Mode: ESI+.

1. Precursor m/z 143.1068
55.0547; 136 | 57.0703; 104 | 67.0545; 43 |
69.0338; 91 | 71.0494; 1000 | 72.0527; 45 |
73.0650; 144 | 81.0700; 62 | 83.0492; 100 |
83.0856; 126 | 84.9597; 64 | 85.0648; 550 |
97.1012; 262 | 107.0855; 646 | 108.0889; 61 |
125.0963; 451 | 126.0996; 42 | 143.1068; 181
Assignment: Ion formula C8H15O2+; adduct and structure open. (p = 1.00). RT = 54 s.
Peak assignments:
143.1068: precursor
125.0963: C8H13O+
107.0855: C8H11+
97.1012: C7H13+
85.0648: C5H9O+
83.0856: C6H11+
83.0492: C5H7O+
81.0700: C6H9+
73.0650: C4H9O+
71.0494: C4H7O+
69.0338: C4H5O+
67.0545: C5H7+
57.0703: C4H9+
55.0547: C4H7+

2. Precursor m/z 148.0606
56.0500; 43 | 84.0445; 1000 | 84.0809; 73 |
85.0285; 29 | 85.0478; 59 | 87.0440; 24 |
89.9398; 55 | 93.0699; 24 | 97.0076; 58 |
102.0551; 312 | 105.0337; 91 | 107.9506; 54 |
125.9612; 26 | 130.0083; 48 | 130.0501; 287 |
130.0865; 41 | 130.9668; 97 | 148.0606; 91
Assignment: [M+H]+ of C5H9NO4: glutamic acid, NC(CCC(=O)O)C(=O)O. (p = 0.91). RT = 64 s.
Peak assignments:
148.0606: precursor
130.0501: C5H8NO3+
102.0551: C4H8NO2+
84.0445: C4H6NO+
56.0500: C3H6N+
Ranked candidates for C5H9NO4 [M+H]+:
glutamic acid, NC(CCC(=O)O)C(=O)O 0.91
none of these 0.09

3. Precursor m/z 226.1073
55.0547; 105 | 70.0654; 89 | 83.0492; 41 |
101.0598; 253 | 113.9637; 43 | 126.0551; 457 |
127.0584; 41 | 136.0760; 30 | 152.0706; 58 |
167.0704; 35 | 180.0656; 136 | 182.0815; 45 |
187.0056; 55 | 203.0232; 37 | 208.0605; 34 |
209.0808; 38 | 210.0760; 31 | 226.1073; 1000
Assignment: Ion C11H16NO4+, likely [M+H]+ of C11H15NO4; structure open. (p = 0.90). RT = 50 s.
Peak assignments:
226.1073: precursor
210.0760: C10H12NO4+
209.0808: C11H13O4+
182.0815: C9H12NO3+
180.0656: C9H10NO3+
167.0704: C9H11O3+
152.0706: C8H10NO2+
136.0760: C8H10NO+
126.0551: C6H8NO2+
101.0598: C5H9O2+
83.0492: C5H7O+
70.0654: C4H8N+
55.0547: C4H7+
Ranked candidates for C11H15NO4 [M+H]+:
5-(3-hydroxy-2-methyl-4-oxo-1-pyridinyl)pentanoic acid, Cc1c(O)c(=O)ccn1CCCCC(=O)O 0.04
Cc1cc(O)cc(=O)n1CCCCC(=O)O (in silico) 0.04
4-(3,4-dimethyl-2,5-dioxopyrrol-1-yl)pentanoic acid, CC1=C(C)C(=O)N(C(C)CCC(=O)O)C1=O 0.03
none of these 0.89

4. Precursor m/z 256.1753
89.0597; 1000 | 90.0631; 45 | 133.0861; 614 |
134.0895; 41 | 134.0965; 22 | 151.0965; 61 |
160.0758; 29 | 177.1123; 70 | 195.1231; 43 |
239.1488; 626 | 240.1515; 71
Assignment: [M+NH4]+ of C10H22O6: pentaethylene glycol, OCCOCCOCCOCCOCCO. (p = 0.91). RT = 56 s.
Peak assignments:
239.1488: C10H23O6+
195.1231: C8H19O5+
177.1123: C8H17O4+
151.0965: C6H15O4+
133.0861: C6H13O3+
89.0597: C4H9O2+
Ranked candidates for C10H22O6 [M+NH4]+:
pentaethylene glycol, OCCOCCOCCOCCOCCO 0.91
none of these 0.09

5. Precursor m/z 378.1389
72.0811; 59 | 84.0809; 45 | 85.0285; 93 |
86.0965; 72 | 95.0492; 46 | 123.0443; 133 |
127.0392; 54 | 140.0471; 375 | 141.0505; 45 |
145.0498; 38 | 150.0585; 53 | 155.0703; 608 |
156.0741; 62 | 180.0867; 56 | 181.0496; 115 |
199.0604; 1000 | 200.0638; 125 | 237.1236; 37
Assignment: Glucosyringic acid, COc1cc(C(=O)O)cc(OC)c1OC1OC(CO)C(O)C(O)C1O or a close isomer (C15H20O10, [M+NH4]+). Class: Tannins. (p = 0.92). RT = 58 s.
Peak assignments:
199.0604: C9H11O5+
181.0496: C9H9O4+
180.0867: C6H14NO5+
155.0703: C8H11O3+
140.0471: C7H8O3+•
127.0392: C6H7O3+
123.0443: C7H7O2+
95.0492: C6H7O+
85.0285: C4H5O2+
Ranked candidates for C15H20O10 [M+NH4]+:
Glucosyringic acid, COc1cc(C(=O)O)cc(OC)c1OC1OC(CO)C(O)C(O)C1O 0.39
Benzoic acid + 1O, 2MeO, O-Hex, COc1cc(C(=O)OC2OC(CO)C(O)C(O)C2O)cc(OC)c1O 0.12
none of these 0.49

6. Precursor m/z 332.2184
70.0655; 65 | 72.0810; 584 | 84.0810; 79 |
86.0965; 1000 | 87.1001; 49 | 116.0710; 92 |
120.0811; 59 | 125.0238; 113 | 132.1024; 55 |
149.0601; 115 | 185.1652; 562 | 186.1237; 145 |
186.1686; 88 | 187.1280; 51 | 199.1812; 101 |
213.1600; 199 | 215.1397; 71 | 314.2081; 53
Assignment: Ion C15H30N3O5+, likely [M+H]+ of C15H29N3O5; structure open. (p = 0.96). RT = 46 s.
Peak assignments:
314.2081: C15H28N3O4+
215.1397: C10H19N2O3+
213.1600: C11H21N2O2+
199.1812: C11H23N2O+
186.1237: C8H16N3O2+
185.1652: C10H21N2O+
149.0601: C9H9O2+
132.1024: C6H14NO2+
125.0238: C6H5O3+
120.0811: C8H10N+
116.0710: C5H10NO2+
86.0965: C5H12N+
84.0810: C5H10N+
72.0810: C4H10N+
70.0655: C4H8N+
Ranked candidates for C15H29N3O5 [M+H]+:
Leu-Val-Thr, CC(C)CC(N)C(=O)NC(C(=O)NC(C(=O)O)C(C)O)C(C)C 0.09
Ile-Val-Thr, CCC(C)C(N)C(=O)NC(C(=O)NC(C(=O)O)C(C)O)C(C)C 0.03
none of these 0.88

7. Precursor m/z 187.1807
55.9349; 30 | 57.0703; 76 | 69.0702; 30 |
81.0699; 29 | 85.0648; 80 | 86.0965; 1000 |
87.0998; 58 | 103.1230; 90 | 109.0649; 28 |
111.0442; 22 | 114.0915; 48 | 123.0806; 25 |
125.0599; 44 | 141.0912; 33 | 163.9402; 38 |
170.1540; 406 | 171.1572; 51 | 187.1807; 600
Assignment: Ion C10H23N2O+, likely [M+H]+ of C10H22N2O; structure open. (p = 0.97). RT = 56 s.
Peak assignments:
187.1807: precursor
170.1540: C10H20NO+
114.0915: C6H12NO+
103.1230: C5H15N2+
86.0965: C5H12N+
85.0648: C5H9O+
57.0703: C4H9+
Ranked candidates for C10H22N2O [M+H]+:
C5:0 Cadaverine, CCCCC(=O)NCCCCCN (in silico) 0.06
N-(5-aminopentyl)-3-methylbutanamide, CC(C)CC(=O)NCCCCCN (in silico) 0.05
none of these 0.89

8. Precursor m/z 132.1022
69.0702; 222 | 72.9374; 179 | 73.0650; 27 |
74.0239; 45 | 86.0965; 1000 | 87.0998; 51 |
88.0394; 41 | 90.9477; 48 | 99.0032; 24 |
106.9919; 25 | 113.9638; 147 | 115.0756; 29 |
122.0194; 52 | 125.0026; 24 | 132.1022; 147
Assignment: Ion formula C6H14NO2+; adduct and structure open. Class: Carboxylic acids and derivatives. May be an in-source fragment. (p = 1.00). RT = 49 s.
Peak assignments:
132.1022: precursor
88.0394: C3H6NO2+
86.0965: C5H12N+
74.0239: C2H4NO2+
69.0702: C5H9+

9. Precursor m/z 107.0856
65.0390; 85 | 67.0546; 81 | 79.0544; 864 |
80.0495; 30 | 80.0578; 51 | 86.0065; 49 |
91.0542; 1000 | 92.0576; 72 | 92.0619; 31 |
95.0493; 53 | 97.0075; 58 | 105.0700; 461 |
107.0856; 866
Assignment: Ion formula C8H11+; adduct and structure open. (p = 1.00). RT = 55 s.
Peak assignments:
107.0856: precursor
91.0542: C7H7+
79.0544: C6H7+
67.0546: C5H7+
65.0390: C5H5+
Ranked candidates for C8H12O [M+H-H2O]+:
2,5-dimethylcyclohexa-2,4-dien-1-ol, CC1=CC=C(C)C(O)C1 0.07
1,5-dimethylcyclohexa-2,4-dien-1-ol, CC1=CC=CC(C)(O)C1 0.06
1,4-dimethylcyclohexa-2,4-dien-1-ol, CC1=CCC(C)(O)C=C1 0.05
none of these 0.82

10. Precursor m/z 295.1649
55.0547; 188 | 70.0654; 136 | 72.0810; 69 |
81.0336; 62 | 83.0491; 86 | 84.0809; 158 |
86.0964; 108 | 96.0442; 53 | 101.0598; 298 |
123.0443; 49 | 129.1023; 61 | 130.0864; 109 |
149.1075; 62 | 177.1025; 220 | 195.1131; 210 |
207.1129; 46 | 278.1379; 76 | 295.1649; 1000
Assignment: Best ion formula, uncertain: C15H23N2O4+. (p = 0.81). RT = 44 s.
Peak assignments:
295.1649: precursor
278.1379: C15H20NO4+
207.1129: C11H15N2O2+
195.1131: C10H15N2O2+
177.1025: C10H13N2O+
149.1075: C9H13N2+
130.0864: C6H12NO2+
129.1023: C6H13N2O+
123.0443: C7H7O2+
101.0598: C5H9O2+
96.0442: C5H6NO+
86.0964: C5H12N+
84.0809: C5H10N+
83.0491: C5H7O+
81.0336: C5H5O+
72.0810: C4H10N+
70.0654: C4H8N+
55.0547: C4H7+

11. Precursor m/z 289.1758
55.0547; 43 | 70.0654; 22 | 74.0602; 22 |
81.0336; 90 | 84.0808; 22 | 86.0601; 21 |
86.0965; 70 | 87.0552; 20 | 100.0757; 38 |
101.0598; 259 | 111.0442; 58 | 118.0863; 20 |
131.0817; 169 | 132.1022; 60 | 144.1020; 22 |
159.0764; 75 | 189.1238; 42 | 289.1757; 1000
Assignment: Ion formula C13H25N2O5+; adduct and structure open. (p = 0.93). RT = 47 s.
Peak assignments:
289.1757: precursor
189.1238: C8H17N2O3+
159.0764: C6H11N2O3+
144.1020: C7H14NO2+
132.1022: C6H14NO2+
131.0817: C5H11N2O2+
118.0863: C5H12NO2+
111.0442: C6H7O2+
101.0598: C5H9O2+
100.0757: C5H10NO+
87.0552: C3H7N2O+
86.0965: C5H12N+
86.0601: C4H8NO+
84.0808: C5H10N+
81.0336: C5H5O+
74.0602: C3H8NO+
70.0654: C4H8N+
55.0547: C4H7+

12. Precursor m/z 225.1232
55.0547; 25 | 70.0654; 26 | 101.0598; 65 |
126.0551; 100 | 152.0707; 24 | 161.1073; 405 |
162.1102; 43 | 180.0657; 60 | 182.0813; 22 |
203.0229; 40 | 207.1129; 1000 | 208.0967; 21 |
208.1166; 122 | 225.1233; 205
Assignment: Ion C11H17N2O3+, likely [M+H]+ of C11H16N2O3; structure open. (p = 0.93). RT = 56 s.
Peak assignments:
225.1233: precursor
207.1129: C11H15N2O2+
180.0657: C9H10NO3+
161.1073: C10H13N2+
126.0551: C6H8NO2+
101.0598: C5H9O2+

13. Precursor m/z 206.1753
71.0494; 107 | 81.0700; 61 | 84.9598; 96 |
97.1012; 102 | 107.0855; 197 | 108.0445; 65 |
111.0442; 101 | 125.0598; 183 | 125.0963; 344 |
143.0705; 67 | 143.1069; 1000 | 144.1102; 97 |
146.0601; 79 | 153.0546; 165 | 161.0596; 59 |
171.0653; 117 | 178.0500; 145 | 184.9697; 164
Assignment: Ion C10H24NO3+, likely [M+NH4]+ of C10H20O3; structure open. (p = 0.95). RT = 55 s.
Peak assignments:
143.1069: C8H15O2+
125.0963: C8H13O+
107.0855: C8H11+
97.1012: C7H13+
81.0700: C6H9+
71.0494: C4H7O+

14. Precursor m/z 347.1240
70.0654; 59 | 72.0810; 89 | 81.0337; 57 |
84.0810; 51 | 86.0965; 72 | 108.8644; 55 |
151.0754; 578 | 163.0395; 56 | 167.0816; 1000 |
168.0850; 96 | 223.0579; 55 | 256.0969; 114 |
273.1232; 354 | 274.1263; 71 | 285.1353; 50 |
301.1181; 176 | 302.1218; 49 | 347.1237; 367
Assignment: Ion C17H19N2O6+, likely [M+H]+ of C17H18N2O6; structure open. (p = 0.89). RT = 67 s.
Peak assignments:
347.1237: precursor
301.1181: C16H17N2O4+
273.1232: C15H17N2O3+
256.0969: C15H14NO3+
167.0816: C8H11N2O2+
163.0395: C9H7O3+
151.0754: C9H11O2+
86.0965: C5H12N+
84.0810: C5H10N+
81.0337: C5H5O+
72.0810: C4H10N+
70.0654: C4H8N+

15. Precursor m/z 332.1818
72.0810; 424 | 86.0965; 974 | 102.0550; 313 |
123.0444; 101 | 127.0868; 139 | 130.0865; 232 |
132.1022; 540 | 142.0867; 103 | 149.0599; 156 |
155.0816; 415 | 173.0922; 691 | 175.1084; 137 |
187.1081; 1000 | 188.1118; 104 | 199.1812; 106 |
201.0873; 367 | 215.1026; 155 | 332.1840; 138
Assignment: Ion C14H26N3O6+, likely [M+H]+ of C14H25N3O6; structure open. (p = 0.97). RT = 61 s.
Peak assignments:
332.1840: precursor
215.1026: C9H15N2O4+
201.0873: C8H13N2O4+
199.1812: C11H23N2O+
187.1081: C8H15N2O3+
175.1084: C7H15N2O3+
173.0922: C7H13N2O3+
155.0816: C7H11N2O2+
149.0599: C9H9O2+
142.0867: C7H12NO2+
132.1022: C6H14NO2+
130.0865: C6H12NO2+
127.0868: C6H11N2O+
123.0444: C7H7O2+
102.0550: C4H8NO2+
86.0965: C5H12N+
72.0810: C4H10N+
Ranked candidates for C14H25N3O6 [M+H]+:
Asp-Val-Val, CC(C)C(NC(=O)C(NC(=O)C(N)CC(=O)O)C(C)C)C(=O)O 0.14
none of these 0.86

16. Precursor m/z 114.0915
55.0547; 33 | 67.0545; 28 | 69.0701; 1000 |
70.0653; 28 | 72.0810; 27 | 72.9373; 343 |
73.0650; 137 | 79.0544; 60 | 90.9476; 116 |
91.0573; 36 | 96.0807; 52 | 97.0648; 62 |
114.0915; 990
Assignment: Ion formula C6H12NO+; adduct and structure open. (p = 1.00). RT = 49 s.
Peak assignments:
114.0915: precursor
97.0648: C6H9O+
96.0807: C6H10N+
79.0544: C6H7+
73.0650: C4H9O+
69.0701: C5H9+

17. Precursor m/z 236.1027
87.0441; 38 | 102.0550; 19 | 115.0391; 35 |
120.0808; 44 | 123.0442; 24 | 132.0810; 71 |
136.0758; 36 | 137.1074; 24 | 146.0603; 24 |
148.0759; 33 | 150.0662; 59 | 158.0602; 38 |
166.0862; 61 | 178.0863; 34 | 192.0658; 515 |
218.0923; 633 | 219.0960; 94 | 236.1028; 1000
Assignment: Ion C11H14N3O3+, likely [M+H]+ of C11H13N3O3; structure open. (p = 0.94). RT = 58 s.
Peak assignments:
236.1028: precursor
218.0923: C11H12N3O2+
192.0658: C10H10NO3+
178.0863: C10H12NO2+
166.0862: C9H12NO2+
158.0602: C10H8NO+
150.0662: C7H8N3O+
148.0759: C9H10NO+
136.0758: C8H10NO+
132.0810: C9H10N+
120.0808: C8H10N+
115.0391: C5H7O3+
87.0441: C4H7O2+
Ranked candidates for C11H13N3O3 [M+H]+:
4-[(2-oxo-1,3-dihydrobenzimidazol-5-yl)amino]butanoic acid, O=C(O)CCCNc1ccc2[nH]c(=O)[nH]c2c1 0.49
none of these 0.51

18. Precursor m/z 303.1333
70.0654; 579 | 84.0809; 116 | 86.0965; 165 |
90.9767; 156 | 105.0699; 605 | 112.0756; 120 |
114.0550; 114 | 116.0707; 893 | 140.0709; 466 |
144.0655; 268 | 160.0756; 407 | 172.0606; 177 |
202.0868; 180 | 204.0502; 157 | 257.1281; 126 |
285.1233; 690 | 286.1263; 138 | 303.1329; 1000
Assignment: Ion C16H19N2O4+, likely [M+H]+ of C16H18N2O4; structure open. (p = 0.96). RT = 68 s.
Peak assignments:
303.1329: precursor
285.1233: C16H17N2O3+
257.1281: C15H17N2O2+
202.0868: C12H12NO2+
172.0606: C7H10NO4+
160.0756: C10H10NO+
144.0655: C6H10NO3+
140.0709: C7H10NO2+
116.0707: C5H10NO2+
114.0550: C5H8NO2+
112.0756: C6H10NO+
105.0699: C8H9+
86.0965: C5H12N+
84.0809: C5H10N+
70.0654: C4H8N+
Ranked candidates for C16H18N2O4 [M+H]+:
COc1ccc2[nH]cc(CC(=O)N3CCCC3C(=O)O)c2c1 (in silico) 0.07
COc1cccc2[nH]cc(CC(=O)N3CCCC3C(=O)O)c12 0.04
none of these 0.89

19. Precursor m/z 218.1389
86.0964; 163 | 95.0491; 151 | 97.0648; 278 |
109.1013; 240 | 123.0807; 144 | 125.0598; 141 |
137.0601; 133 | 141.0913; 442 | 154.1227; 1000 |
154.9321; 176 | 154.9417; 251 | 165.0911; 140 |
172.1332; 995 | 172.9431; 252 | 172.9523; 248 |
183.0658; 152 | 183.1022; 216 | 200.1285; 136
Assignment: Ion formula C10H20NO4+; adduct and structure open. Class: Carboxylic acids and derivatives. (p = 1.00). RT = 69 s.
Peak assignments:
200.1285: C10H18NO3+
183.1022: C10H15O3+
172.1332: C9H18NO2+
165.0911: C10H13O2+
154.1227: C9H16NO+
141.0913: C8H13O2+
137.0601: C8H9O2+
125.0598: C7H9O2+
123.0807: C8H11O+
109.1013: C8H13+
97.0648: C6H9O+
95.0491: C6H7O+
86.0964: C5H12N+

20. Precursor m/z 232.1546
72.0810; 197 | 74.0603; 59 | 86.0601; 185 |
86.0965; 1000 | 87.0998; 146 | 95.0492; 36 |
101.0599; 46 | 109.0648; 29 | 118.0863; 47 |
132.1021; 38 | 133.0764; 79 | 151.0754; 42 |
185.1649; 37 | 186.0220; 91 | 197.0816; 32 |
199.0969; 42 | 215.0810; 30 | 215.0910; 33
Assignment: Ion formula C11H22NO4+; adduct and structure open. Class: Carboxylic acids and derivatives. (p = 1.00). RT = 56 s.
Peak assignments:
151.0754: C9H11O2+
118.0863: C5H12NO2+
101.0599: C5H9O2+
86.0965: C5H12N+
86.0601: C4H8NO+
74.0603: C3H8NO+
72.0810: C4H10N+

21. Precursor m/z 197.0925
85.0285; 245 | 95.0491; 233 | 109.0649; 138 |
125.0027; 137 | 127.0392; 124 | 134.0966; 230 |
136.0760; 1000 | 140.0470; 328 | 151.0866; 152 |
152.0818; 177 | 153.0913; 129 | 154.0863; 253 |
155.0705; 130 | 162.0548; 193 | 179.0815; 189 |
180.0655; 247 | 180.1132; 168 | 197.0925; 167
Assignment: Ion formula C9H13N2O3+; adduct and structure open. (p = 0.99). RT = 63 s.
Peak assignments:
197.0925: precursor
180.0655: C9H10NO3+
179.0815: C9H11N2O2+
162.0548: C9H8NO2+
155.0705: C8H11O3+
154.0863: C8H12NO2+
151.0866: C8H11N2O+
140.0470: C7H8O3+•
136.0760: C8H10NO+
127.0392: C6H7O3+
109.0649: C7H9O+
95.0491: C6H7O+
85.0285: C4H5O2+

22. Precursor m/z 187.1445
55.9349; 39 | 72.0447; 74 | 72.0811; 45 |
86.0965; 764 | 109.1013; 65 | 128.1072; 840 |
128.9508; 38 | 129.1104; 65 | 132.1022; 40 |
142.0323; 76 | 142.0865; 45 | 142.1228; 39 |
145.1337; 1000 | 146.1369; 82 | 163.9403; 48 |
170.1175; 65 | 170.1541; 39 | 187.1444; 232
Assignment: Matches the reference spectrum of N-(5-acetamidopentyl)acetamide. Formula C9H18N2O2, ion [M+H]+, structure CC(=O)NCCCCCNC(C)=O. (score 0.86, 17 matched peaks). RT = 43 s.
Peak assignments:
187.1444: precursor
145.1337: C7H17N2O+
128.1072: C7H14NO+
86.0965: C5H12N+
72.0447: C3H6NO+

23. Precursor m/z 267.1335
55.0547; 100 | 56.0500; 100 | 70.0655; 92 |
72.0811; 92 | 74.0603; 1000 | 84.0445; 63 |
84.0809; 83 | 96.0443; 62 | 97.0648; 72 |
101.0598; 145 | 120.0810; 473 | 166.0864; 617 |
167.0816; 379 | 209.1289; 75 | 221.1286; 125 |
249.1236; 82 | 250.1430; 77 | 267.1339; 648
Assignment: Level 3: C13H18N2O4 | [M+H]+ | H-Thr-Phe-OH or isomer | CC(O)C(N)C(=O)NC(Cc1ccccc1)C(=O)O. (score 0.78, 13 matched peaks). RT = 59 s.
Peak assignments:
267.1339: precursor
249.1236: C13H17N2O3+
221.1286: C12H17N2O2+
166.0864: C9H12NO2+
120.0810: C8H10N+
84.0809: C5H10N+
84.0445: C4H6NO+
74.0603: C3H8NO+
72.0811: C4H10N+
70.0655: C4H8N+
56.0500: C3H6N+

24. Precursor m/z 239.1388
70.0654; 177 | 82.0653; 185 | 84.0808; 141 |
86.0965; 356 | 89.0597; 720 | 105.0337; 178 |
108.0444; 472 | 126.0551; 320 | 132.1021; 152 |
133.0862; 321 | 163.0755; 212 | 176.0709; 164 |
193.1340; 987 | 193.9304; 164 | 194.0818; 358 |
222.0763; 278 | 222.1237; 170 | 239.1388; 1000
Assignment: Ion C12H19N2O3+, likely [M+H]+ of C12H18N2O3; structure open. (p = 0.84). RT = 54 s.
Peak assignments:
239.1388: precursor
194.0818: C10H12NO3+
193.1340: C11H17N2O+
176.0709: C10H10NO2+
163.0755: C10H11O2+
132.1021: C6H14NO2+
126.0551: C6H8NO2+
108.0444: C6H6NO+
105.0337: C7H5O+
86.0965: C5H12N+
84.0808: C5H10N+
82.0653: C5H8N+
70.0654: C4H8N+

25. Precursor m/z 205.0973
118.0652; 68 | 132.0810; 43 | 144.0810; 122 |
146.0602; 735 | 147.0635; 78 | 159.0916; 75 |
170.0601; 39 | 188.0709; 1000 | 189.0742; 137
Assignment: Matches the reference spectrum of Tryptophan. Formula C11H12N2O2, ion [M+H]+, structure NC(Cc1c[nH]c2ccccc12)C(=O)O. The spectrum does not separate it from O=C(O)CNCc1c[nH]c2ccccc12. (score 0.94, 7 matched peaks). RT = 61 s.
Peak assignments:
188.0709: C11H10NO2+
170.0601: C11H8NO+
159.0916: C10H11N2+
146.0602: C9H8NO+
144.0810: C10H10N+
132.0810: C9H10N+
118.0652: C8H8N+

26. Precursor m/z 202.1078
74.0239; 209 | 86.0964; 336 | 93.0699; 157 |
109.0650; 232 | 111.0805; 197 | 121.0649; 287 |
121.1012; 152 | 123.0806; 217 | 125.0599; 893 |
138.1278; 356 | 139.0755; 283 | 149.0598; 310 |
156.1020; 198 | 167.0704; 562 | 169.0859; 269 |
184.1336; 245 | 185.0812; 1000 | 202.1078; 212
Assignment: Ion formula C9H16NO4+; adduct and structure open. (p = 0.99). RT = 59 s.
Peak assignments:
202.1078: precursor
185.0812: C9H13O4+
167.0704: C9H11O3+
156.1020: C8H14NO2+
149.0598: C9H9O2+
139.0755: C8H11O2+
125.0599: C7H9O2+
123.0806: C8H11O+
121.0649: C8H9O+
111.0805: C7H11O+
109.0650: C7H9O+
93.0699: C7H9+

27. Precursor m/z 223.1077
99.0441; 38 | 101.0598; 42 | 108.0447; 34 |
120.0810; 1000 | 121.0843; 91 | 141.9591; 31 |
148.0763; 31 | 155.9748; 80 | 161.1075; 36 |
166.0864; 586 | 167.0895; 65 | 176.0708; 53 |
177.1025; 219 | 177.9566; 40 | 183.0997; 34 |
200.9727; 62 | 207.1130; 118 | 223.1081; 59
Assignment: [M+H]+ of C11H14N2O3. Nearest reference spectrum Glycyl-L-phenylalanine, NCC(=O)NC(Cc1ccccc1)C(=O)O; the fit is partial, so an isomer is as likely. RT = 55 s.
Peak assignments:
223.1081: precursor
177.1025: C10H13N2O+
176.0708: C10H10NO2+
166.0864: C9H12NO2+
120.0810: C8H10N+
108.0447: C6H6NO+
101.0598: C5H9O2+

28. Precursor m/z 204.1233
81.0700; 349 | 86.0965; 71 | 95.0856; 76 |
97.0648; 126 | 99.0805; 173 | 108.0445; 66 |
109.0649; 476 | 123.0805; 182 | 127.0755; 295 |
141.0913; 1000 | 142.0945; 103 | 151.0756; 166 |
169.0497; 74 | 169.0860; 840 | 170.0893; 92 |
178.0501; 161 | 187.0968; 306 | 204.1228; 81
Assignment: Ion formula C9H18NO4+; adduct and structure open. (p = 1.00). RT = 49 s.
Peak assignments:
204.1228: precursor
187.0968: C9H15O4+
169.0860: C9H13O3+
151.0756: C9H11O2+
141.0913: C8H13O2+
127.0755: C7H11O2+
123.0805: C8H11O+
109.0649: C7H9O+
99.0805: C6H11O+
97.0648: C6H9O+
95.0856: C7H11+
81.0700: C6H9+

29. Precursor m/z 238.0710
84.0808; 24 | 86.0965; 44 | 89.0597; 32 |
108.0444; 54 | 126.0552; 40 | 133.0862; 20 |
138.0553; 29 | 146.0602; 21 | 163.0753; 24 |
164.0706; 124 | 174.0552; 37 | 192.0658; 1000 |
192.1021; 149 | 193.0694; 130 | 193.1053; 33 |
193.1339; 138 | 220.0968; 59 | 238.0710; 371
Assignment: Ion C11H12NO5+, likely [M+H]+ of C11H11NO5; structure open. (p = 0.93). RT = 43 s.
Peak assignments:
238.0710: precursor
192.0658: C10H10NO3+
164.0706: C9H10NO2+
126.0552: C6H8NO2+
108.0444: C6H6NO+

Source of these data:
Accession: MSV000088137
